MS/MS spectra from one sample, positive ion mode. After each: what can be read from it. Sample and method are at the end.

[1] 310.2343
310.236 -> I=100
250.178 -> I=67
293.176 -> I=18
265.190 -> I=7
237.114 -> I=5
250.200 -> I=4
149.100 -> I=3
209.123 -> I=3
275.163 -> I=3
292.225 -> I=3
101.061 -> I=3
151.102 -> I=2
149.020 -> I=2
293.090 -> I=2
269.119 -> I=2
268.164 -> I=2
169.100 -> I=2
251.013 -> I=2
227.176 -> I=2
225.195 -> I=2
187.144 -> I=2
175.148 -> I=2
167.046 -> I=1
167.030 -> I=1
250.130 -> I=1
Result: Composition C16H33NNaO3+; not identified further. This ion alone may not settle the call. Elutes at 0.5 min.
Assigned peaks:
  m/z 310.236 precursor
  m/z 292.225 C16H31NNaO2+
  m/z 250.178 C13H25NNaO2+

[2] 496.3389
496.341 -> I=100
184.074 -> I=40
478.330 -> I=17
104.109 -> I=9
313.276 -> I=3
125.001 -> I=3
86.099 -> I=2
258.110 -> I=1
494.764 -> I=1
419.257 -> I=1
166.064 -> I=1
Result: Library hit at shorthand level: LPC 16:0 | C24H50NO7P | [M+H]+. The spectrum gives chain length, not branching or attachment site. Elutes at 1.7 min.
Assigned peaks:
  m/z 496.341 precursor
  m/z 478.330 C24H49NO6P+
  m/z 419.257 C21H40O6P+
  m/z 313.276 C19H37O3+
  m/z 258.110 C8H21NO6P+
  m/z 184.074 C5H15NO4P+
  m/z 166.064 C5H13NO3P+
  m/z 125.001 C2H6O4P+

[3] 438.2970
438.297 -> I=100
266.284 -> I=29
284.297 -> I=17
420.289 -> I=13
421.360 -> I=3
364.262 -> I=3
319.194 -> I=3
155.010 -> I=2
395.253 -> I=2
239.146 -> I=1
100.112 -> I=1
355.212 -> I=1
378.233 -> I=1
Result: Tentative: LPE O-16:1 (C21H44NO6P, [M+H]+). Elutes at 2.0 min.
Assigned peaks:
  m/z 438.297 precursor
  m/z 420.289 C21H43NO5P+
  m/z 364.262 C18H39NO4P+
  m/z 284.297 C18H38NO+
  m/z 266.284 C18H36N+

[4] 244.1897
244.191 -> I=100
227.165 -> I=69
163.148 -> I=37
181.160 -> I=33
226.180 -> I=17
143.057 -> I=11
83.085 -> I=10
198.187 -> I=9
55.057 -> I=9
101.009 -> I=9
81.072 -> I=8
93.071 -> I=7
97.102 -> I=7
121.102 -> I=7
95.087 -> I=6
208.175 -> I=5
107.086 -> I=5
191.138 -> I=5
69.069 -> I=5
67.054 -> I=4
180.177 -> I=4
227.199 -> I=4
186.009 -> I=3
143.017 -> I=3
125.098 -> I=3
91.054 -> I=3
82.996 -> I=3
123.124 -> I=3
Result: Composition C13H26NO3+; not identified further. Likely class: Fatty Acyls. Elutes at 3.2 min.
Assigned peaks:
  m/z 244.191 precursor
  m/z 227.165 C13H23O3+
  m/z 226.180 C13H24NO2+
  m/z 198.187 C12H24NO+
  m/z 163.148 C12H19+
  m/z 121.102 C9H13+
  m/z 107.086 C8H11+
  m/z 97.102 C7H13+
  m/z 93.071 C7H9+
  m/z 83.085 C6H11+
  m/z 67.054 C5H7+
Possible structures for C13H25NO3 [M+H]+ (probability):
  13-amino-13-oxotridecanoic acid, NC(=O)CCCCCCCCCCCC(=O)O (in silico) (0.11)
  other (0.89)

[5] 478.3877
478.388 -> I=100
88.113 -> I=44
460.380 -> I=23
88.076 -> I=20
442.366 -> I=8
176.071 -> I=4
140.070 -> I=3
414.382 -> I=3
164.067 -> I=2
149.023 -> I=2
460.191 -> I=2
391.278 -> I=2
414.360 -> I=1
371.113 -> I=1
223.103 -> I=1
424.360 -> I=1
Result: Composition C29H52NO4+; not identified further. Elutes at 3.3 min.
Assigned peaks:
  m/z 478.388 precursor
  m/z 460.380 C29H50NO3+
  m/z 176.071 C10H10NO2+
  m/z 149.023 C8H5O3+
  m/z 88.113 C5H14N+
  m/z 88.076 C4H10NO+

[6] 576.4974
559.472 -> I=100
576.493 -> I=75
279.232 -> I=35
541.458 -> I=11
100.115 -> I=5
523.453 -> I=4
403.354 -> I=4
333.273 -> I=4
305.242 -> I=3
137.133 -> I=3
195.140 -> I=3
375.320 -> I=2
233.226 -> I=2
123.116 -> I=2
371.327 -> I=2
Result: Not annotated. Elutes at 3.7 min.

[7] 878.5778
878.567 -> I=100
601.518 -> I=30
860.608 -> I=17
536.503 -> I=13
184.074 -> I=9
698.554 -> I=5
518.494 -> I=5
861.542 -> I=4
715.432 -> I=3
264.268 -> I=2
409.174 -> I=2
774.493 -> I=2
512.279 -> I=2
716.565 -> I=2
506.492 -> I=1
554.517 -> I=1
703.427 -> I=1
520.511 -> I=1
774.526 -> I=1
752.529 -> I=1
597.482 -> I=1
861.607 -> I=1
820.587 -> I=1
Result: Composition C45H85NO13P+; not identified further. Elutes at 5.5 min.
Assigned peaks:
  m/z 774.493 C40H73NO11P+
  m/z 716.565 C40H78NO9+
  m/z 698.554 C40H77NO6P+
  m/z 601.518 C39H69O4+
  m/z 554.517 C34H68NO4+
  m/z 536.503 C34H66NO3+
  m/z 518.494 C34H64NO2+
  m/z 506.492 C33H64NO2+
  m/z 184.074 C5H15NO4P+

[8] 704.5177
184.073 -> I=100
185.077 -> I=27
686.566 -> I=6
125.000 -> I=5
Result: PC 30:1, C38H74NO8P, [M+H]+; phosphatidylcholine by its class-specific fragments. Only the total of carbons and double bonds is known. Elutes at 5.7 min.
Assigned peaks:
  m/z 184.073 C5H15NO4P+
  m/z 125.000 C2H6O4P+

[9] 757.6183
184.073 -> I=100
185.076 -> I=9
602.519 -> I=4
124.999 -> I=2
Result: C43H86N2O6P+; most likely C43H85N2O6P as [M+H]+. No structure assigned. Elutes at 6.4 min.
Assigned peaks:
  m/z 184.073 C5H15NO4P+

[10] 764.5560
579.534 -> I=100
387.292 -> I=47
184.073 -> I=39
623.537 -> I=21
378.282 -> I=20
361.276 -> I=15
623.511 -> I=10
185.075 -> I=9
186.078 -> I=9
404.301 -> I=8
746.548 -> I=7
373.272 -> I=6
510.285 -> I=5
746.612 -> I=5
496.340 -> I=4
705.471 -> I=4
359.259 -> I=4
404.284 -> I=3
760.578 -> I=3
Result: Composition C44H79NO7P+; not identified further. Elutes at 7.0 min.
Assigned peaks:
  m/z 746.548 C44H77NO6P+
  m/z 579.534 C37H71O4+
  m/z 387.292 C25H39O3+
  m/z 378.282 C26H36NO+
  m/z 361.276 C23H37O3+
  m/z 184.073 C5H15NO4P+

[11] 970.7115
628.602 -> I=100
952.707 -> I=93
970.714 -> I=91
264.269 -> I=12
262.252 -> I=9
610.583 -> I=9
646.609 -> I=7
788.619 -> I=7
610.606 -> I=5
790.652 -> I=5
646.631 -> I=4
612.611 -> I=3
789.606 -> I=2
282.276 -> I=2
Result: Tentative: Hex2Cer 42:3;O2 (C54H99NO13, [M+H]+). Elutes at 7.2 min.
Assigned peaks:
  m/z 970.714 precursor
  m/z 952.707 C54H98NO12+

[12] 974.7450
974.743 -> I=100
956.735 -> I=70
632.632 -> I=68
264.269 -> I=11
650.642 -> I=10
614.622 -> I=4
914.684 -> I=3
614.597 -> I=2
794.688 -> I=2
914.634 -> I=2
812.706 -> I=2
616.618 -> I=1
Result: Tentative: Hex2Cer 18:1;O2/24:0 (C54H103NO13, [M+H]+). Elutes at 8.1 min.
Assigned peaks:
  m/z 974.743 precursor
  m/z 794.688 C48H92NO7+
  m/z 632.632 C42H82NO2+
  m/z 614.622 C42H80NO+
  m/z 264.269 C18H34N+

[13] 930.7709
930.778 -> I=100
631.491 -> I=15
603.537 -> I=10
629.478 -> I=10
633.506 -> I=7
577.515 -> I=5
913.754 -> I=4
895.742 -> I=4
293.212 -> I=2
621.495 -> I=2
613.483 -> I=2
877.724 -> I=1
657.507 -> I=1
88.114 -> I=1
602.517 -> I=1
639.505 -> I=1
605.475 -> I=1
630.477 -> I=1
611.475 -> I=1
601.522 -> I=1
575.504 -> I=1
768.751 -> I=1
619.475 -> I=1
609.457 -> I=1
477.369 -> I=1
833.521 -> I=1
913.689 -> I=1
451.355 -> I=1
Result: Best ion formula, uncertain: C57H104NO8+. Elutes at 9.0 min.
Assigned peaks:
  m/z 930.778 precursor
  m/z 913.754 C57H101O8+
  m/z 895.742 C57H99O7+
  m/z 657.507 C41H69O6+
  m/z 631.491 C39H67O6+
  m/z 630.477 C38H64NO6+
  m/z 629.478 C39H65O6+
  m/z 621.495 C37H67NO6+•
  m/z 613.483 C39H65O5+
  m/z 603.537 C39H71O4+
  m/z 602.517 C38H68NO4+
  m/z 601.522 C39H69O4+
  m/z 575.504 C37H67O4+
  m/z 293.212 C18H29O3+

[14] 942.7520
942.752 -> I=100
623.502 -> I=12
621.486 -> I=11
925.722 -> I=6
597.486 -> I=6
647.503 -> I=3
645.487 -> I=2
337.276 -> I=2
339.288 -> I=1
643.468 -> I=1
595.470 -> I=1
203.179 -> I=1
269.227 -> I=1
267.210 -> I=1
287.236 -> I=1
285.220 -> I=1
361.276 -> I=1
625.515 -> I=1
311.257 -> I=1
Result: Composition C61H100NO6+; not identified further. Elutes at 9.7 min.
Assigned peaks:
  m/z 942.752 precursor
  m/z 647.503 C43H67O4+
  m/z 645.487 C43H65O4+
  m/z 623.502 C41H67O4+
  m/z 621.486 C41H65O4+
  m/z 361.276 C23H37O3+
  m/z 339.288 C21H39O3+
  m/z 337.276 C21H37O3+
  m/z 287.236 C20H31O+
  m/z 269.227 C20H29+
  m/z 267.210 C20H27+
  m/z 203.179 C15H23+

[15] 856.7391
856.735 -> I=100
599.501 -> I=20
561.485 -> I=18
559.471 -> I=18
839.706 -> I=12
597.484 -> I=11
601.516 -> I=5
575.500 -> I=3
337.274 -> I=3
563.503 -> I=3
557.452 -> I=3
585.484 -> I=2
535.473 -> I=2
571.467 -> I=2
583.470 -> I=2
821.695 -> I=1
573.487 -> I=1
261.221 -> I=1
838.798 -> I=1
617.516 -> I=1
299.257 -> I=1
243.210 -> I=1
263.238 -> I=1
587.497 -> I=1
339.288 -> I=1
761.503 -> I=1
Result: Level 4: C54H98NO6+. Elutes at 9.9 min.
Assigned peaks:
  m/z 856.735 precursor
  m/z 617.516 C39H69O5+
  m/z 599.501 C39H67O4+
  m/z 583.470 C38H63O4+
  m/z 573.487 C37H65O4+
  m/z 563.503 C36H67O4+
  m/z 559.471 C36H63O4+
  m/z 535.473 C34H63O4+
  m/z 337.274 C21H37O3+
  m/z 261.221 C18H29O+
  m/z 243.210 C18H27+

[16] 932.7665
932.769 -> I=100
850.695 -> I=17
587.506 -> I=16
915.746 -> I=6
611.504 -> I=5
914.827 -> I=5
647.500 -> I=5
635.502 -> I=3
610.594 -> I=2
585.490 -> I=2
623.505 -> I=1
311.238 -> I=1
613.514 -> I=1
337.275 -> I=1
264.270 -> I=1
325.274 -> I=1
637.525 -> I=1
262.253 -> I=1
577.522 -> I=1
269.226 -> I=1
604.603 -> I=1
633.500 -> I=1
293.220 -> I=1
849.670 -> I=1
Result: Composition C60H102NO6+; not identified further. Likely class: Glycerolipids. Elutes at 9.9 min.
Assigned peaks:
  m/z 932.769 precursor
  m/z 915.746 C60H99O6+
  m/z 850.695 C54H92NO6+
  m/z 635.502 C42H67O4+
  m/z 623.505 C41H67O4+
  m/z 611.504 C40H67O4+
  m/z 610.594 C42H76NO+
  m/z 587.506 C38H67O4+
  m/z 585.490 C38H65O4+
  m/z 337.275 C21H37O3+
  m/z 325.274 C20H37O3+
  m/z 311.238 C22H31O+
  m/z 264.270 C18H34N+

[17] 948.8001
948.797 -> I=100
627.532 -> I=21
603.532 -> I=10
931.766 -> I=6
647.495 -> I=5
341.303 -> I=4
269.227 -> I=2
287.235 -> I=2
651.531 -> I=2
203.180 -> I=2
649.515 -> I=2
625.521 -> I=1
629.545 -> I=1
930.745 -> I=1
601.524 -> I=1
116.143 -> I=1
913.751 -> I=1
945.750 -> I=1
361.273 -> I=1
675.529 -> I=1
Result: Formula only (level 4): ion C61H106NO6+; adduct uncertain. Elutes at 10.3 min.
Assigned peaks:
  m/z 948.797 precursor
  m/z 647.495 C42H65NO4+•
  m/z 625.521 C41H69O4+
  m/z 269.227 C20H29+
  m/z 203.180 C15H23+

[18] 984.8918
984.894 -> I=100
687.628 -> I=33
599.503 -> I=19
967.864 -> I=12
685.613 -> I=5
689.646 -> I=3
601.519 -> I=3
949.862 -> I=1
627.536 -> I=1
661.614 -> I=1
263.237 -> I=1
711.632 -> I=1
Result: Composition C63H118NO6+; not identified further. Elutes at 11.1 min.
Assigned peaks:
  m/z 984.894 precursor
  m/z 689.646 C45H85O4+
  m/z 687.628 C45H83O4+
  m/z 685.613 C45H81O4+
  m/z 601.519 C39H69O4+
  m/z 599.503 C39H67O4+

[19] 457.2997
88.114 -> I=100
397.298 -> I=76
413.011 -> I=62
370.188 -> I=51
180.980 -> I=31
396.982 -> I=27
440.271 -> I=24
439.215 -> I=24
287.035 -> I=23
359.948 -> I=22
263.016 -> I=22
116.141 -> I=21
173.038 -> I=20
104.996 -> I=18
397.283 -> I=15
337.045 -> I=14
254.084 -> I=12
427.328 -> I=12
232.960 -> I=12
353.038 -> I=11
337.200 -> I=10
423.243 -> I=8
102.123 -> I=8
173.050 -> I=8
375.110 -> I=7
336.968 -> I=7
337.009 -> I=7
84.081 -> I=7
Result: No confident match or formula. Elutes at 12.1 min.

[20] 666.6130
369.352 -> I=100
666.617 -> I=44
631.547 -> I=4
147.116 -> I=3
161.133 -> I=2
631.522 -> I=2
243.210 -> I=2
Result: Composition C45H80NO2+; not identified further. Elutes at 14.8 min.
Assigned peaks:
  m/z 666.617 precursor
  m/z 369.352 C27H45+

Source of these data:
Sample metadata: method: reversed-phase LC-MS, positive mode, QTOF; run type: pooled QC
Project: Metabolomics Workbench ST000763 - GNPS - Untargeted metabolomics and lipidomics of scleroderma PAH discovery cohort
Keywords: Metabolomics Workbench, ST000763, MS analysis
